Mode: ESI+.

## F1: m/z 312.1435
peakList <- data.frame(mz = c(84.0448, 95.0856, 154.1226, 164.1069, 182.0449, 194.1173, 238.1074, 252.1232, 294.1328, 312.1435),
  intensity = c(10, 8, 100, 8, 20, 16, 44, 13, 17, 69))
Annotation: Ion C15H22NO6+; neutral C15H21NO6, RDBE 6; structure open. tR 639 s.
Peaks:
m/z 84.0448 C4H6NO+
m/z 95.0856 C7H11+
m/z 154.1226 C9H16NO+ (loss of C6H6O5)
m/z 164.1069 C10H14NO+ (loss of C5H8O5)
m/z 182.0449 C8H8NO4+ (loss of C7H14O2)
m/z 194.1173 C11H16NO2+ (loss of C4H6O4)
m/z 238.1074 C12H16NO4+ (loss of C3H6O2)
m/z 252.1232 C13H18NO4+ (loss of C2H4O2)
m/z 294.1328 C15H20NO5+ (loss of H2O)
m/z 312.1435 precursor

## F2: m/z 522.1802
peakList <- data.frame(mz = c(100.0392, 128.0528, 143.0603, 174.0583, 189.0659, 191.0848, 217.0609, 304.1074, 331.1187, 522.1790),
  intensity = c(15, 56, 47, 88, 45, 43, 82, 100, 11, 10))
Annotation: Likely formula C26H27N5O5S ([M+H]+, ion C26H28N5O5S+). tR 642 s.
Peaks:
m/z 100.0392 C4H6NO2+
m/z 128.0528 C6H10NS+
m/z 143.0603 C9H7N2+
m/z 174.0583 C7H12NO2S+
m/z 189.0659 C10H9N2O2+
m/z 331.1187 C19H15N4O2+ (loss of C7H13NO3S)
m/z 522.1790 precursor

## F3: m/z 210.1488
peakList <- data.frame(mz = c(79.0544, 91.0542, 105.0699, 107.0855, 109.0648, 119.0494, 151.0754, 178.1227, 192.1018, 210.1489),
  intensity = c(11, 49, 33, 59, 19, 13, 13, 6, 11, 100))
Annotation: The ion is C12H20NO2+. tR 81 s.
Peaks:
m/z 79.0544 C6H7+ (loss of C6H13NO2)
m/z 91.0542 C7H7+ (loss of C5H13NO2)
m/z 105.0699 C8H9+ (loss of C4H11NO2)
m/z 107.0855 C8H11+ (loss of C4H9NO2)
m/z 109.0648 C7H9O+ (loss of C5H11NO)
m/z 151.0754 C9H11O2+ (loss of C3H9N)
m/z 178.1227 C11H16NO+ (loss of CH4O)
m/z 210.1489 precursor

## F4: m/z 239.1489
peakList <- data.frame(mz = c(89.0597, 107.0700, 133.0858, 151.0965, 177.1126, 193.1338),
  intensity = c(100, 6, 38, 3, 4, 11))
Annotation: The ion is C10H23O6+. Possibly formed in the source. tR 461 s.
Peaks:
m/z 89.0597 C4H9O2+ (loss of C6H14O4)
m/z 107.0700 C4H11O3+ (loss of C6H12O3)
m/z 133.0858 C6H13O3+ (loss of C4H10O3)

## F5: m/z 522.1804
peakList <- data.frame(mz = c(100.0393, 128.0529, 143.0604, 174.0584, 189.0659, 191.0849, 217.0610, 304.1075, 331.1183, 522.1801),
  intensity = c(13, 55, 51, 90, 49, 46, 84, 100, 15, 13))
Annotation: Likely formula C26H27N5O5S ([M+H]+, ion C26H28N5O5S+). tR 601 s.
Peaks:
m/z 100.0393 C4H6NO2+
m/z 128.0529 C6H10NS+
m/z 143.0604 C9H7N2+
m/z 174.0584 C7H12NO2S+
m/z 189.0659 C10H9N2O2+
m/z 331.1183 C19H15N4O2+ (loss of C7H13NO3S)
m/z 522.1801 precursor

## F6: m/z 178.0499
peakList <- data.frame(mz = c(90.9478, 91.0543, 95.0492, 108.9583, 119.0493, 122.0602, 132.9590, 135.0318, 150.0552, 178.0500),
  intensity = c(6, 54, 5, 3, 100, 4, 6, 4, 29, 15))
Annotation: The ion is C9H8NO3+. tR 210 s.
Peaks:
m/z 91.0543 C7H7+ (loss of C2HNO3)
m/z 95.0492 C6H7O+ (loss of C3HNO2)
m/z 119.0493 C8H7O+ (loss of CHNO2)
m/z 122.0602 C7H8NO+ (loss of C2O2)
m/z 150.0552 C8H8NO2+ (loss of CO)
m/z 178.0500 precursor

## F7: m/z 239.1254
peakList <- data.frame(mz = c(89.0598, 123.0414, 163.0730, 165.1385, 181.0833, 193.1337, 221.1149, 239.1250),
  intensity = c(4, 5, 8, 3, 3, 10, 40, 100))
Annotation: Likely formula C11H20O4 ([M+Na]+, ion C11H20NaO4+). tR 496 s.
Peaks:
m/z 89.0598 C4H9O2+ (loss of C7H11NaO2)
m/z 123.0414 C5H8NaO2+ (loss of C6H12O2)
m/z 163.0730 C8H12NaO2+ (loss of C3H8O2)
m/z 181.0833 C8H14NaO3+ (loss of C3H6O)
m/z 221.1149 C11H18NaO3+ (loss of H2O)
m/z 239.1250 precursor

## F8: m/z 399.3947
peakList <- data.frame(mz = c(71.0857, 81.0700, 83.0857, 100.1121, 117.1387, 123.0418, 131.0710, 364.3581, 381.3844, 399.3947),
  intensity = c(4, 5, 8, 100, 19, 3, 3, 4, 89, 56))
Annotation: Likely formula C24H50N2O2 ([M+H]+, ion C24H51N2O2+). Likely class: Fatty Acyls. tR 585 s.
Peaks:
m/z 81.0700 C6H9+
m/z 83.0857 C6H11+
m/z 100.1121 C6H14N+
m/z 117.1387 C6H17N2+
m/z 381.3844 C24H49N2O+ (loss of H2O)
m/z 399.3947 precursor
Ranked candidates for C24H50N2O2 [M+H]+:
N-(6-aminohexyl)-12-hydroxyoctadecanamide, CCCCCCC(O)CCCCCCCCCCC(=O)NCCCCCCN: 30%
CCCCCCCCCCCCCCCC(O)CC(=O)NCCCCCCN (in silico): 4%
CCCCCCCCC(O)CCCCCCCCC(=O)NCCCCCCN (in silico): 3%
something else: 63%

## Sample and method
Mass spectrometer: Q Exactive
Method: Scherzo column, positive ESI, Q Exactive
Run type: blank
Project: Tomato Endophyte Positive Mode
